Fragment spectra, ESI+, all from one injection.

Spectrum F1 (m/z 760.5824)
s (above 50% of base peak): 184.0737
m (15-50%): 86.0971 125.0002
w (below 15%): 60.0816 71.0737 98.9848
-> Fragments: 184.0737 C5H15NO4P+, 125.0002 C2H6O4P+, 86.0971 C5H12N+, 60.0816 C3H10N+. Level 3: PC 34:1 | C42H82NO8P | [M+H]+. Observed at 196 s.

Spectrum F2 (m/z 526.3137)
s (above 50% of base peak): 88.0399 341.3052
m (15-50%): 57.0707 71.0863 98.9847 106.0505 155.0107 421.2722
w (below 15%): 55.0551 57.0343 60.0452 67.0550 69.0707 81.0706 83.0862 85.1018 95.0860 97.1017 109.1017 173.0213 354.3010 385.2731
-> [M+H]+ of LPS 18:0, C24H48NO9P. Estimated probability 0.95. Observed at 166 s.

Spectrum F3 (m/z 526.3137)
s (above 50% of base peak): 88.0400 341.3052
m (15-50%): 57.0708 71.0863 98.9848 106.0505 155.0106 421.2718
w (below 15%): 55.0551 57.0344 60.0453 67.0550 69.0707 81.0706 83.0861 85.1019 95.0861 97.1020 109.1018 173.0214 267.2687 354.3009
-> [M+H]+ of LPS 18:0, C24H48NO9P. Estimated probability 0.95. Observed at 187 s.

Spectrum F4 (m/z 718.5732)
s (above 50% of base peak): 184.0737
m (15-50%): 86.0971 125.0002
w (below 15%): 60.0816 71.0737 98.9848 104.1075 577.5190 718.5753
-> Lipid: PC O-32:1 (C40H80NO7P, [M+H]+). Observed at 194 s.

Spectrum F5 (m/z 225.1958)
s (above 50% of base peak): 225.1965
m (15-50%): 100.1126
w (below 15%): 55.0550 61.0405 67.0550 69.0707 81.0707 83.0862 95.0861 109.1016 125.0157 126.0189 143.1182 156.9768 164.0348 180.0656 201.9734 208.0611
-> Main product ions: 143.1182 C7H15N2O+, 100.1126 C6H14N+, 83.0862 C6H11+. Tentative: Dicyclohexylurea (C13H24N2O, [M+H]+), O=C(NC1CCCCC1)NC1CCCCC1, or a close isomer. Belongs to Organic carbonic acids and derivatives. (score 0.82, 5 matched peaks). Observed at 199 s.

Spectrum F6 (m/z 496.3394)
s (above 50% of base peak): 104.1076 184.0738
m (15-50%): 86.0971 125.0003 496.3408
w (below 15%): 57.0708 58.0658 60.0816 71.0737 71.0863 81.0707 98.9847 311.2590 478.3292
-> Assigned ions: 184.0738 C5H15NO4P+, 104.1076 C5H14NO+, 86.0971 C5H12N+. lysophosphatidylcholine; LPC 16:0; C24H50NO7P; [M+H]+. Observed at 185 s.

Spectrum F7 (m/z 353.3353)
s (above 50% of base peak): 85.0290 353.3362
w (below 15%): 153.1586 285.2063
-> No confident match or formula. Observed at 164 s.

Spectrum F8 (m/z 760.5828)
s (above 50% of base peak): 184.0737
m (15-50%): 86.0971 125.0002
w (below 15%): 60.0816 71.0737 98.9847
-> Lipid: PC 34:1 (C42H82NO8P, [M+H]+). Observed at 174 s.

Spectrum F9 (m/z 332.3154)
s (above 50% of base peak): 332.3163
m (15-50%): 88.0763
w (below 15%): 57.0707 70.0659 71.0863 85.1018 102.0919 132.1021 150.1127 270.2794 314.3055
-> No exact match. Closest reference: 2,2'-(Tetradecylimino)diethanol, CCCCCCCCCCCCCCN(CCO)CCO ([M+H]+ 302.3054), shifted by +30.0106 (+CH2O). Formula C19H41NO3, [M+H]+. The scaffold is a hypothesis. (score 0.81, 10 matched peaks). Observed at 163 s.

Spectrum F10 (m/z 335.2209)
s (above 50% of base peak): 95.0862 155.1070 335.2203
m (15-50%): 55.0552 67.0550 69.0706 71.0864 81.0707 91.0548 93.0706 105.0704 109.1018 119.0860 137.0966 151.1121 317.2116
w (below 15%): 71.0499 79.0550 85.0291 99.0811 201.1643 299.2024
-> No annotation. Observed at 172 s.

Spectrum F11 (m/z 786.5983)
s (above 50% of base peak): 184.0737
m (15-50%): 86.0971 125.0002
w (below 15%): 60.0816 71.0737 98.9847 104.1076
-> [M+H]+ of PC 36:2, C44H84NO8P (rule-based lipid annotation). Observed at 196 s.

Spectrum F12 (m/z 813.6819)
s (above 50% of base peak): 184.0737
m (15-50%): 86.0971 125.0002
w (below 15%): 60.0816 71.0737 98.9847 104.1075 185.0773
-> Fragments: 184.0737 C5H15NO4P+, 125.0002 C2H6O4P+, 86.0971 C5H12N+. Level 3: SM 42:2;O2 | C47H93N2O6P | [M+H]+. Observed at 194 s.

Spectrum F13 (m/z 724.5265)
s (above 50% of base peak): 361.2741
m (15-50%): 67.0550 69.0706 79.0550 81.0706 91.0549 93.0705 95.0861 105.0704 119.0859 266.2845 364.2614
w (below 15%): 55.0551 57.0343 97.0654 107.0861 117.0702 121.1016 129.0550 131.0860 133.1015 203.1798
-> Assigned ions: 364.2614 C18H39NO4P+, 361.2741 C23H37O3+. [M+H]+ of PE O-36:5, C41H74NO7P. Estimated probability 0.98. Observed at 198 s.

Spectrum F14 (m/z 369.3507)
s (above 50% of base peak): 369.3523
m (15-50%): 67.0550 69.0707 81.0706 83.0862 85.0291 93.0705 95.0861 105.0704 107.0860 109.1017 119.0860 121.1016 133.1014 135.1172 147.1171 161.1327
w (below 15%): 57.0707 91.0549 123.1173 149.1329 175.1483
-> Fragment formulas: 147.1171 C11H15+, 81.0706 C6H9+. The ion is C27H45+. Estimated probability 1.00. Observed at 166 s.

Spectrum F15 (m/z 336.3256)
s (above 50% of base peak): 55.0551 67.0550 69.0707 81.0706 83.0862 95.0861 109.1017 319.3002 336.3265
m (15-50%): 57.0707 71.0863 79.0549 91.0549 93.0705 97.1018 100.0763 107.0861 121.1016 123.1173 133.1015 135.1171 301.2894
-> Fragment formulas: 319.3002 C22H39O+, 95.0861 C7H11+, 81.0706 C6H9+, 69.0707 C5H9+. Likely formula C22H41NO ([M+H]+, ion C22H42NO+). Estimated probability 0.92. Observed at 190 s.

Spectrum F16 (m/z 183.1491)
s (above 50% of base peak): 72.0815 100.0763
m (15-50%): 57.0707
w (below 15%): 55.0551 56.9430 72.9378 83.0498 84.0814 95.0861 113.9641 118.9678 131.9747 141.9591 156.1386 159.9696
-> The ion is C10H19N2O+. Estimated probability 1.00. Observed at 163 s.

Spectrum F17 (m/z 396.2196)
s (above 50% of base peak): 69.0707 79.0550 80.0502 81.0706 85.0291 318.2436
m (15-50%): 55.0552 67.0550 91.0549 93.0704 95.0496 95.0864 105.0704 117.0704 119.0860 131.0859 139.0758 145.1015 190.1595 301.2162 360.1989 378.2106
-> Assigned ions: 85.0291 C4H5O2+, 69.0707 C5H9+. The ion is best explained as C21H34NO4S+. Observed at 171 s.

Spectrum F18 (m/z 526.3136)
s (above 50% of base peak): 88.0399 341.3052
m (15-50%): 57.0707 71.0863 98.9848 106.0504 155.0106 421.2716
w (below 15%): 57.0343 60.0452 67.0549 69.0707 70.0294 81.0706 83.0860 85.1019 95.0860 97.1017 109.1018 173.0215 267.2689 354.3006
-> [M+H]+ of LPS 18:0, C24H48NO9P. Estimated probability 0.95. Observed at 197 s.

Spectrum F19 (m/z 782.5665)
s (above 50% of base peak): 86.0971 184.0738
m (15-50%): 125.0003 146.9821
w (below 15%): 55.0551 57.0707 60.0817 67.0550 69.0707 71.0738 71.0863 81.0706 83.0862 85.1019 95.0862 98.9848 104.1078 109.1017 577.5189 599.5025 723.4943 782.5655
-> Main product ions: 146.9821 C2H5NaO4P+, 86.0971 C5H12N+. The ion is C42H82NNaO8P+. Class: Glycerophospholipids. Estimated probability 0.95. Observed at 190 s.

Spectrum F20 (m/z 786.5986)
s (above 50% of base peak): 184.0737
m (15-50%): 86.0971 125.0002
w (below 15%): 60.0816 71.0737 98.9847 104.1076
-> Peaks explained: 184.0737 C5H15NO4P+, 125.0002 C2H6O4P+, 86.0971 C5H12N+. [M+H]+ of PC 36:2, C44H84NO8P (rule-based lipid annotation). Sum composition; the individual chains are not resolved. Observed at 175 s.

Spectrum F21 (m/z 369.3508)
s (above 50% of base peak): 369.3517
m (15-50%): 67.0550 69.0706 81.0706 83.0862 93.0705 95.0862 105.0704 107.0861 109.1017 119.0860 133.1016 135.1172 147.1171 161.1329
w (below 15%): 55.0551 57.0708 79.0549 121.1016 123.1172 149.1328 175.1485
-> The ion is C27H45+. Estimated probability 1.00. Observed at 184 s.

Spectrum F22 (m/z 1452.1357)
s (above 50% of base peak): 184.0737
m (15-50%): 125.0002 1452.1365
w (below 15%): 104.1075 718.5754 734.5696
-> Unknown. Observed at 198 s.

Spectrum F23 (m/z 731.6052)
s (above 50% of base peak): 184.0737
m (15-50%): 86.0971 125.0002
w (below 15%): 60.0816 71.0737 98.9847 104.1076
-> Level 3: SM 36:1;O2 | C41H83N2O6P | [M+H]+. Observed at 193 s.

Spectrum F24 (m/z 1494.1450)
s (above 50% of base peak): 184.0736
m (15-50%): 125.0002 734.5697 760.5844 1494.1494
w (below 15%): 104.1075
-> Unknown. Observed at 187 s.

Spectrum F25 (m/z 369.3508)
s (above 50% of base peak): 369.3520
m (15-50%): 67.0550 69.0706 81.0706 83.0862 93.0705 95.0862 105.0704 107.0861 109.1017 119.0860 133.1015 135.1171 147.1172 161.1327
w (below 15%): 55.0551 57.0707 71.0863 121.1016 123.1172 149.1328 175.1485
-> The ion is C27H45+. Class: Steroids and steroid derivatives. Estimated probability 1.00. Observed at 195 s.

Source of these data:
Sample origin: Mus musculus
MS platform: Q Exactive Plus
Health: influenza
Method: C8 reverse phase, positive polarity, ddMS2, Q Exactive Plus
Material: lung tissue
Treatment: influenza A virus infection
Extract: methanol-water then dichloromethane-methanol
Latitude and longitude as deposited: 35.19 N, 97.44 W
Data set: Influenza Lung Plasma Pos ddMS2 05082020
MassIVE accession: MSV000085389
